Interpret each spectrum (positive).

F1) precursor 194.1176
82.9324 86
107.0488 203 C7H7O+
118.9540 67
119.9610 62
135.0435 999 C8H7O2+
142.9776 116
Annotation: Composition C11H16NO2+; not identified further. Estimated probability 0.99. Eluted at 1.1 min.

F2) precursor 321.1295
85.0279 42 C4H5O2+
95.0600 59 C5H7N2+
97.0282 28
111.0547 333 C5H7N2O+
123.0548 277 C6H7N2O+
141.0654 999 C6H9N2O2+
159.0760 155 C6H11N2O3+
274.1202 24
Annotation: Ion C12H21N2O8+, likely [M+H]+ of C12H20N2O8; structure open. Estimated probability 0.98. Eluted at 1.5 min.

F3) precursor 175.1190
84.0803 97 C5H10N+
88.0752 54 C4H10NO+
97.0755 54 C5H9N2+
98.0595 96 C5H8NO+
99.0437 25
112.0864 258 C5H10N3+
113.0704 36
114.1017 23
115.0861 37
116.0701 999 C5H10NO2+ from *CCCC(N)C(=O)O
130.0970 880 C5H12N3O+
158.0919 93 C6H12N3O2+
175.1183 56 precursor
Annotation: [M+H]+ of C6H14N4O2: Arginine, NC(N)=NCCCC(N)C(=O)O. Likely class: Carboxylic acids and derivatives. Estimated probability 0.91. Eluted at 1.6 min.
Possible structures for C6H14N4O2 [M+H]+ (probability): Arginine, NC(N)=NCCCC(N)C(=O)O: 0.91 | other: 0.09

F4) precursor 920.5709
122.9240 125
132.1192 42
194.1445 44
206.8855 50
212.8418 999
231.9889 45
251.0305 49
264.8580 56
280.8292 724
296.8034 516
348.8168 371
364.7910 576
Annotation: No annotation. Eluted at 1.6 min.

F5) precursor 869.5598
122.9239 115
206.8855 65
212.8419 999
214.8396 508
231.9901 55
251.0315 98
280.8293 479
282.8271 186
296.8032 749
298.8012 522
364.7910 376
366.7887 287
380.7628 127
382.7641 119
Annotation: No annotation. Eluted at 1.6 min.

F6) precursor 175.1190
84.0803 91 C5H10N+
88.0594 21
88.0753 44 C4H10NO+
97.0754 75 C5H9N2+
98.0595 98 C5H8NO+
112.0864 291 C5H10N3+
115.0859 28
116.0701 991 C5H10NO2+ from *CCCC(N)C(=O)O
130.0970 999 C5H12N3O+
130.1213 25
157.1075 26
158.0921 92 C6H12N3O2+
175.1187 48 precursor
Annotation: [M+H]+ of C6H14N4O2: Arginine, NC(N)=NCCCC(N)C(=O)O. Likely class: Carboxylic acids and derivatives. Estimated probability 0.91. Eluted at 1.6 min.
Possible structures for C6H14N4O2 [M+H]+ (probability): Arginine, NC(N)=NCCCC(N)C(=O)O: 0.91 | other: 0.09

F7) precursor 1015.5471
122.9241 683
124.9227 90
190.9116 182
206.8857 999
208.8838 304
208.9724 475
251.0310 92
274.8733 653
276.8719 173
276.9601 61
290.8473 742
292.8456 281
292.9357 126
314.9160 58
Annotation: Unknown. Eluted at 1.6 min.

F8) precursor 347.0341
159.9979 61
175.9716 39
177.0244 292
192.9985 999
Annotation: Unknown. Eluted at 1.7 min.

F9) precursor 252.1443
87.0436 83 C4H7O2+
89.0228 180 C3H5O3+
100.0752 175 C5H10NO+
101.0228 56 C4H5O3+
103.0623 38
118.0857 999 C5H12NO2+
129.0540 21
160.0965 27
190.1437 54 C9H20NO3+
252.1441 930 precursor
Annotation: Ion formula probably C10H22NO6+. Estimated probability 0.60. Eluted at 1.7 min.

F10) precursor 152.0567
82.8724 62
96.0411 64
108.0510 63
109.0508 102 C4H5N4+
110.0346 698 C4H4N3O+
128.0452 602
135.0302 279 C5H3N4O+
152.0565 999 precursor
Annotation: Composition C5H6N5O+; not identified further. Likely class: Imidazopyrimidines. Estimated probability 1.00. Eluted at 1.7 min.

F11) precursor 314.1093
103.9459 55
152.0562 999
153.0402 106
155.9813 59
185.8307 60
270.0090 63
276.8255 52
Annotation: Not annotated. Eluted at 1.8 min.

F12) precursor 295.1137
85.0280 249 C4H5O2+
87.0548 236 C3H7N2O+
88.0388 344 C3H6NO2+
100.0387 207 C4H6NO2+
102.0545 859 C4H8NO2+
116.0337 421 C4H6NO3+
130.0495 290 C5H8NO3+
133.0602 704 C4H9N2O3+
146.0442 521 C5H8NO4+
158.0442 203 C6H8NO4+
175.0708 183 C6H11N2O4+
176.0547 213 C6H10NO5+
190.0706 999 C7H12NO5+
218.0651 271 C8H12NO6+
Annotation: Ion C10H19N2O8+, likely [M+H]+ of C10H18N2O8; structure open. Estimated probability 1.00. Eluted at 1.8 min.

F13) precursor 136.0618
91.0538 46
92.0241 27 C4H2N3+
94.0395 59 C4H4N3+
109.0506 39 C4H5N4+
119.0347 418 C5H3N4+
136.0613 999 precursor
Annotation: Composition C5H6N5+; not identified further. Likely class: Imidazopyrimidines. Estimated probability 1.00. Eluted at 1.8 min.

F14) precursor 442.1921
85.0280 148 C4H5O2+
95.0485 40 C6H7O+
97.0280 44 C5H5O2+
113.0593 148 C6H9O2+
127.0386 70 C6H7O3+
131.0698 999 C6H11O3+
132.1015 22
145.0492 154 C6H9O4+
Annotation: Ion C17H32NO12+, likely [M+NH4]+ of C17H28O12; structure open. Estimated probability 0.99. Eluted at 1.9 min.

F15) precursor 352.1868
86.0596 272 C4H8NO+
92.8580 36
102.0275 42
121.0641 307 C8H9O+
138.0904 51 C8H12NO+
152.0700 45 C8H10NO2+
196.9845 48
197.0918 74 C9H13N2O3+
206.1173 999 C12H16NO2+
301.2398 52
Annotation: Ion C17H26N3O5+, likely [M+H]+ of C17H25N3O5; structure open. Likely class: Carboxylic acids and derivatives. Estimated probability 0.98. Eluted at 1.9 min.
Possible structures for C17H25N3O5 [M+H]+ (probability): NC(CCC(=O)NCCCC(=O)NCCc1ccc(O)cc1)C(=O)O (in silico): 0.22 | other: 0.78

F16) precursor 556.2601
85.0279 30
86.0960 551 C5H12N+
113.0592 28
131.0698 267 C6H11O3+
132.1014 999 C6H14NO2+
145.0490 45 C6H9O4+
Annotation: Ion formula probably C23H42NO14+. Estimated probability 0.81. Eluted at 1.9 min.

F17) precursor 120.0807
91.0538 158 C7H7+
93.0696 52 C7H9+
95.0486 316
102.0463 39
103.0537 999 C8H7+
105.0441 77
118.0648 31
120.0802 201 precursor
Annotation: Composition C8H10N+; not identified further. Estimated probability 1.00. Eluted at 1.9 min.

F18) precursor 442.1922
85.0279 147 C4H5O2+
95.0487 31
97.0279 51 C5H5O2+
113.0592 145 C6H9O2+
127.0385 88 C6H7O3+
131.0698 999 C6H11O3+
145.0490 118 C6H9O4+
Annotation: Ion C17H32NO12+, likely [M+NH4]+ of C17H28O12; structure open. Estimated probability 0.99. Eluted at 1.9 min.

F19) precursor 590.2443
103.0537 20
120.0804 999 C8H10N+
131.0488 35
131.0701 116 C6H11O3+
149.0597 55 C9H9O2+
166.0861 977 C9H12NO2+
Annotation: Composition C26H40NO14+; not identified further. Likely class: Carboxylic acids and derivatives. Estimated probability 0.99. Eluted at 2.0 min.

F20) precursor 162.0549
89.0381 120 C7H5+
106.0646 136 C7H8N+
107.0484 152 C7H7O+
116.0489 251 C8H6N+
134.0596 353 C8H8NO+
144.0439 999 C9H6NO+
162.0545 668 precursor
Annotation: Ion C9H8NO2+, likely [M+H]+ of C9H7NO2; structure open. Estimated probability 0.95. Eluted at 2.0 min.
Possible structures for C9H7NO2 [M+H]+ (probability): 2,4-Quinolinediol, Oc1cc(O)c2ccccc2n1: 0.13 | 2,8-Quinolinediol, O=c1ccc2cccc(O)c2[nH]1: 0.06 | quinoline-2,6-diol, Oc1ccc2nc(O)ccc2c1: 0.04 | 7-hydroxy-1H-quinolin-2-one, O=c1ccc2ccc(O)cc2[nH]1: 0.04 | other: 0.73

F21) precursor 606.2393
108.9148 37
123.0436 92 C7H7O2+
131.0699 83 C6H11O3+
136.0752 529 C8H10NO+
145.9589 39
147.0437 82 C9H7O2+
154.8718 41
165.0541 999 C9H9O3+
182.0807 772 C9H12NO3+
Annotation: Ion formula probably C26H40NO15+. Estimated probability 0.79. Eluted at 2.0 min.

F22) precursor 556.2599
85.0280 22
86.0960 611 C5H12N+
113.0590 29
131.0697 264 C6H11O3+
132.1014 999 C6H14NO2+
145.0490 47 C6H9O4+
Annotation: Ion formula probably C23H42NO14+. Estimated probability 0.81. Eluted at 2.0 min.

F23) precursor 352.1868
86.0596 265 C4H8NO+
103.0200 22
121.0643 416 C8H9O+
124.0754 61 C7H10NO+
142.9404 24
152.0703 79 C8H10NO2+
197.0922 52 C9H13N2O3+
198.0757 34
206.1175 999 C12H16NO2+
225.9553 25
240.2684 25
306.9759 26
Annotation: Ion C17H26N3O5+, likely [M+H]+ of C17H25N3O5; structure open. Likely class: Carboxylic acids and derivatives. Estimated probability 0.99. Eluted at 2.0 min.
Possible structures for C17H25N3O5 [M+H]+ (probability): NC(CCC(=O)NCCCC(=O)NCCc1ccc(O)cc1)C(=O)O (in silico): 0.22 | other: 0.78

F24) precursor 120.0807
91.0537 164 C7H7+
93.0695 52 C7H9+
95.0486 332
102.0458 22
103.0537 999 C8H7+
105.0442 93
120.0802 233 precursor
Annotation: Composition C8H10N+; not identified further. Estimated probability 1.00. Eluted at 2.0 min.

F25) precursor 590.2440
103.0538 20
120.0804 999 C8H10N+
131.0488 27
131.0700 117 C6H11O3+
149.0595 49 C9H9O2+
166.0861 981 C9H12NO2+
Annotation: Composition C26H40NO14+; not identified further. Likely class: Carboxylic acids and derivatives. Estimated probability 0.99. Eluted at 2.0 min.

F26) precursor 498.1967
84.9242 40
120.0803 999 C8H10N+
131.0700 53 C6H11O3+
149.0592 64 C9H9O2+
154.1090 38
166.0859 664 C9H12NO2+
401.1485 49
Annotation: Composition C23H32NO11+; not identified further. Estimated probability 0.94. Eluted at 2.0 min.

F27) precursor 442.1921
85.0279 154 C4H5O2+
95.0488 25
97.0279 55 C5H5O2+
109.0281 21
113.0591 161 C6H9O2+
120.0803 20
127.0384 97 C6H7O3+
131.0697 999 C6H11O3+
145.0489 136 C6H9O4+
Annotation: Ion C17H32NO12+, likely [M+NH4]+ of C17H28O12; structure open. Estimated probability 0.98. Eluted at 2.1 min.

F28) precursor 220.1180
85.0643 192 C5H9O+
90.0545 999 C3H8NO2+
95.0486 159 C6H7O+
96.0803 58
98.0232 324 C4H4NO2+
100.0387 26
103.0748 72
113.0591 57
116.0336 215 C4H6NO3+ from *C(=O)NCCC(=O)O
124.0752 597 C7H10NO+
142.0857 184 C7H12NO2+
160.0964 29
184.0964 75 C9H14NO3+
202.1068 74 C9H16NO4+
Annotation: [M+H]+, C9H17NO5, CC(C)(CO)C(O)C(=O)NCCC(=O)O, pantothenic acid [level 2] Isomers are not excluded. Compound class: Organooxygen compounds. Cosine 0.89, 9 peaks. Eluted at 2.1 min.

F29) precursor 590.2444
120.0804 971 C8H10N+
131.0488 32
131.0699 106 C6H11O3+
149.0595 44 C9H9O2+
166.0861 999 C9H12NO2+
Annotation: Composition C26H40NO14+; not identified further. Likely class: Carboxylic acids and derivatives. Estimated probability 0.99. Eluted at 2.1 min.

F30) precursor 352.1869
84.0440 25
86.0596 270 C4H8NO+
121.0643 336 C8H9O+
124.0753 42 C7H10NO+
130.0494 32
138.0914 46 C8H12NO+
152.0704 77 C8H10NO2+
197.0924 53 C9H13N2O3+
198.0764 40
206.1174 999 C12H16NO2+
206.1399 26
232.1842 21
Annotation: Ion C17H26N3O5+, likely [M+H]+ of C17H25N3O5; structure open. Likely class: Carboxylic acids and derivatives. Estimated probability 0.99. Eluted at 2.1 min.
Possible structures for C17H25N3O5 [M+H]+ (probability): NC(CCC(=O)NCCCC(=O)NCCc1ccc(O)cc1)C(=O)O (in silico): 0.22 | other: 0.78

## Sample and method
Organism or sample type: Sorghum bicolor
Mass spectrometer: Orbitrap Fusion
Preparation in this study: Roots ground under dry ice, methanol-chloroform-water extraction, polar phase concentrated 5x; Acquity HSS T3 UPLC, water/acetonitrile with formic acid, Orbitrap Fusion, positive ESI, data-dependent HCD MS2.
This injection: strain: accession PI56; material: root; method: HSS T3 reversed-phase LC, positive ESI, Orbitrap Fusion
Study: Sorghum Root Metabolomics
Repository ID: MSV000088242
